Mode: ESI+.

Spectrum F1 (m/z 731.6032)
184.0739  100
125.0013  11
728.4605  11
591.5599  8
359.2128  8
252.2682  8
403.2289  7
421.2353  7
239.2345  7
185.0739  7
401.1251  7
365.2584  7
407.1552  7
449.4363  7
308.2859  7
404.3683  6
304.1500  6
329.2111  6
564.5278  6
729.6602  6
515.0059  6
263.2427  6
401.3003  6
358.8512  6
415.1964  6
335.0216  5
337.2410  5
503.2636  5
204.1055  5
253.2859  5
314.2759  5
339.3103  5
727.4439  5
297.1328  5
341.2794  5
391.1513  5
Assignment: Fragments are those of a sphingomyelin. Mass fits SM 36:1;O2, C41H83N2O6P, as [M+H]+. Only the total of carbons and double bonds is known. Eluted at 7.3 min.
Peak formulas, by exact mass: m/z 252.2682 C17H34N+; m/z 329.2111 C21H29O3+; m/z 341.2794 C19H37N2O3+; m/z 449.4363 C30H57O2+; m/z 591.5599 C34H76N2O3P+

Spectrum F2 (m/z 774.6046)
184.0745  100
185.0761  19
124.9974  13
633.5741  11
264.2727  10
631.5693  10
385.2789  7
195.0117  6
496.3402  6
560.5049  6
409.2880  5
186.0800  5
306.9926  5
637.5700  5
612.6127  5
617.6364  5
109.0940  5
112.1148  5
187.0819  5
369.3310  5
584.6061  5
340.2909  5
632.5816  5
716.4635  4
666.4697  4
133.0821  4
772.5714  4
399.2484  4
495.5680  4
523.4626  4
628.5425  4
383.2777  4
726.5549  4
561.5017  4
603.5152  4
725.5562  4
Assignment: phosphatidylcholine; PC 35:1; C43H84NO8P; [M+H]+. Eluted at 8.7 min.
Peak formulas, by exact mass: m/z 496.3402 C24H51NO7P+; m/z 560.5049 C36H66NO3+; m/z 628.5425 C37H75NO4P+; m/z 631.5693 C41H75O4+; m/z 637.5700 C40H78O3P+

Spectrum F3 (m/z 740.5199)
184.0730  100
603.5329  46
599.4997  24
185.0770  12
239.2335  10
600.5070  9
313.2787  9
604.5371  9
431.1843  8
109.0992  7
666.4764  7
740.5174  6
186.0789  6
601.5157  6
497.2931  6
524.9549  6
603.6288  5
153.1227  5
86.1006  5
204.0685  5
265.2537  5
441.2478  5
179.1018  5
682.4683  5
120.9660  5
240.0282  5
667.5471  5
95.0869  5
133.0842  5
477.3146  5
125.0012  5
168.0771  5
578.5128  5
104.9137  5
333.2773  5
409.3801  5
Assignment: Tentative composition C41H75NO8P+. Likely class: Glycerophospholipids. Eluted at 9.0 min.
Peak formulas, by exact mass: m/z 240.0282 C6H11NO7P+; m/z 265.2537 C18H33O+; m/z 431.1843 C20H32O8P+; m/z 477.3146 C28H46O4P+; m/z 578.5128 C36H68NO4+; m/z 603.5329 C39H71O4+; m/z 740.5174 C41H75NO8P+ precursor

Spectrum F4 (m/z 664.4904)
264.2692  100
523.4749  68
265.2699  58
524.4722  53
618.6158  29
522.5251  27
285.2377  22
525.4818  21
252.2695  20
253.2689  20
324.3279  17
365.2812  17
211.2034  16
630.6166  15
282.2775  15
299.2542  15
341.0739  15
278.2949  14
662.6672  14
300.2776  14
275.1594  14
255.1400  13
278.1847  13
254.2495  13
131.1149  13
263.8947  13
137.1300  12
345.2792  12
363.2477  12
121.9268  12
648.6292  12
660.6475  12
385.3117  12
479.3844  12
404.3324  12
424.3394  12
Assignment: PE 30:0, C35H70NO8P, [M+H]+; phosphatidylethanolamine by its class-specific fragments. Sum composition; the individual chains are not resolved. Eluted at 9.5 min.
Peak formulas, by exact mass: m/z 252.2695 C17H34N+; m/z 254.2495 C16H32NO+; m/z 324.3279 C21H42NO+; m/z 345.2792 C23H37O2+; m/z 365.2812 C19H42O4P+; m/z 479.3844 C26H56O5P+; m/z 522.5251 C34H68NO2+; m/z 523.4749 C33H63O4+

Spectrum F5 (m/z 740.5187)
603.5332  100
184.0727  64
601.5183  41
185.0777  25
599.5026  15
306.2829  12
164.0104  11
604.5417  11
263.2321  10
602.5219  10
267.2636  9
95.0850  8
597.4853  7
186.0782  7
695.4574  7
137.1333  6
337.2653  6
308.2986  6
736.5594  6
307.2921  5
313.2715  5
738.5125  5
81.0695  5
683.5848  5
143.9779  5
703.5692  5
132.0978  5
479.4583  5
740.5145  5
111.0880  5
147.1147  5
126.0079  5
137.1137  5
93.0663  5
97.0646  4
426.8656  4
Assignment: Level 4: C41H75NO8P+. Eluted at 9.5 min.
Peak formulas, by exact mass: m/z 81.0695 C6H9+; m/z 95.0850 C7H11+; m/z 97.0646 C6H9O+; m/z 137.1333 C10H17+; m/z 164.0104 C4H7NO4P+; m/z 597.4853 C32H70O7P+; m/z 599.5026 C39H67O4+; m/z 601.5183 C39H69O4+; m/z 603.5332 C39H71O4+

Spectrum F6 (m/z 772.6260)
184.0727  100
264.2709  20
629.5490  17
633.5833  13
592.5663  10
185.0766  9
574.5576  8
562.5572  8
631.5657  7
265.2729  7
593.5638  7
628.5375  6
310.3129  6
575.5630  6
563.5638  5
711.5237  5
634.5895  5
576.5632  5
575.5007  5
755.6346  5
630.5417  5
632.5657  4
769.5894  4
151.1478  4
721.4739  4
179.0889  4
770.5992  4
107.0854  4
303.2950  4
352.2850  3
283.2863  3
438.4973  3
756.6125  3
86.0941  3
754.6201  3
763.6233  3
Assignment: ether phosphatidylcholine; PC O-36:2; C44H86NO7P; [M+H]+. Eluted at 10.5 min.
Peak formulas, by exact mass: m/z 151.1478 C11H19+; m/z 562.5572 C37H72NO2+; m/z 574.5576 C38H72NO2+; m/z 592.5663 C38H74NO3+; m/z 593.5638 C42H73O+; m/z 629.5490 C41H73O4+; m/z 631.5657 C41H75O4+; m/z 633.5833 C41H77O4+

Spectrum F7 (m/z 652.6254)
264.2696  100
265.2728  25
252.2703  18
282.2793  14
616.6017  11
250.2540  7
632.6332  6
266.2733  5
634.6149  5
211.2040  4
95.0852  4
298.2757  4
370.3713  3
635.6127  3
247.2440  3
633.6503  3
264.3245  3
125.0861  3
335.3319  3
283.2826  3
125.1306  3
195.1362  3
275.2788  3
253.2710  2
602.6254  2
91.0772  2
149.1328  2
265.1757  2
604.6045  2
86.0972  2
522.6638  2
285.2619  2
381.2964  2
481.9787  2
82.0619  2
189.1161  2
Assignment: Likely formula C41H81NO4 ([M+H]+, ion C41H82NO4+). Likely class: Sphingolipids. Eluted at 10.9 min.
Peak formulas, by exact mass: m/z 95.0852 C7H11+; m/z 250.2540 C17H32N+; m/z 252.2703 C17H34N+; m/z 282.2793 C18H36NO+; m/z 616.6017 C41H78NO2+ (loss of 2 H2O); m/z 634.6149 C41H80NO3+ (loss of H2O)

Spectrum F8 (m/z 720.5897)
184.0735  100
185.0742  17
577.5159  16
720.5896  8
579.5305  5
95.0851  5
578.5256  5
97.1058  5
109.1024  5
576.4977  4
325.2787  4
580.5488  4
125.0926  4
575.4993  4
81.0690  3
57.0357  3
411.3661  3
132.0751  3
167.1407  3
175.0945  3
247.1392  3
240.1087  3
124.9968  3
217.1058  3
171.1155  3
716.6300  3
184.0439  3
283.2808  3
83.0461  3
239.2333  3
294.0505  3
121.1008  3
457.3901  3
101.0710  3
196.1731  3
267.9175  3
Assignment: Lipid: PC O-32:0 (C40H82NO7P, [M+H]+). Eluted at 10.9 min.
Peak formulas, by exact mass: m/z 95.0851 C7H11+; m/z 578.5256 C33H73NO4P+; m/z 720.5896 C40H83NO7P+ precursor

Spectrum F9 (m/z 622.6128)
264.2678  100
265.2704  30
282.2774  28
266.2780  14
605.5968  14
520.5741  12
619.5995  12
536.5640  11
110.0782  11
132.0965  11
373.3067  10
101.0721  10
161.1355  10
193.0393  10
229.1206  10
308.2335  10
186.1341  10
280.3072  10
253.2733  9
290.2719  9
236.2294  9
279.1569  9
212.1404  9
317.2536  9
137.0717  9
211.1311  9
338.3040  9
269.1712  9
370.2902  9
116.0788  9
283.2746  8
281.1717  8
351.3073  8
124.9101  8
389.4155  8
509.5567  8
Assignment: Cer 18:1;O2/22:0, C40H79NO3, [M+H]+; ceramide by its class-specific fragments. Double-bond positions are not determined. Eluted at 12.7 min.
Peak formulas, by exact mass: m/z 389.4155 C28H53+

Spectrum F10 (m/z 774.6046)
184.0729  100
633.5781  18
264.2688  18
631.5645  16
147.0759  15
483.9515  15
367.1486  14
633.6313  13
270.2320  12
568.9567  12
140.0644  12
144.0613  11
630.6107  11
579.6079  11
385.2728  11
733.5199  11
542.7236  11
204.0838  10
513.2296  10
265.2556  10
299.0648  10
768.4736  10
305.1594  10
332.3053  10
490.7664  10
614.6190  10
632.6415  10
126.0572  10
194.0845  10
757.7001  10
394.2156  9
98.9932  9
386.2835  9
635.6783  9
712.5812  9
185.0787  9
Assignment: The ion is best explained as C43H85NO8P+. Eluted at 13.3 min.
Peak formulas, by exact mass: m/z 579.6079 C39H79O2+; m/z 631.5645 C41H75O4+

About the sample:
MS platform: maXis
Run details: run type: blank
Study: CF Sputum vs. Food
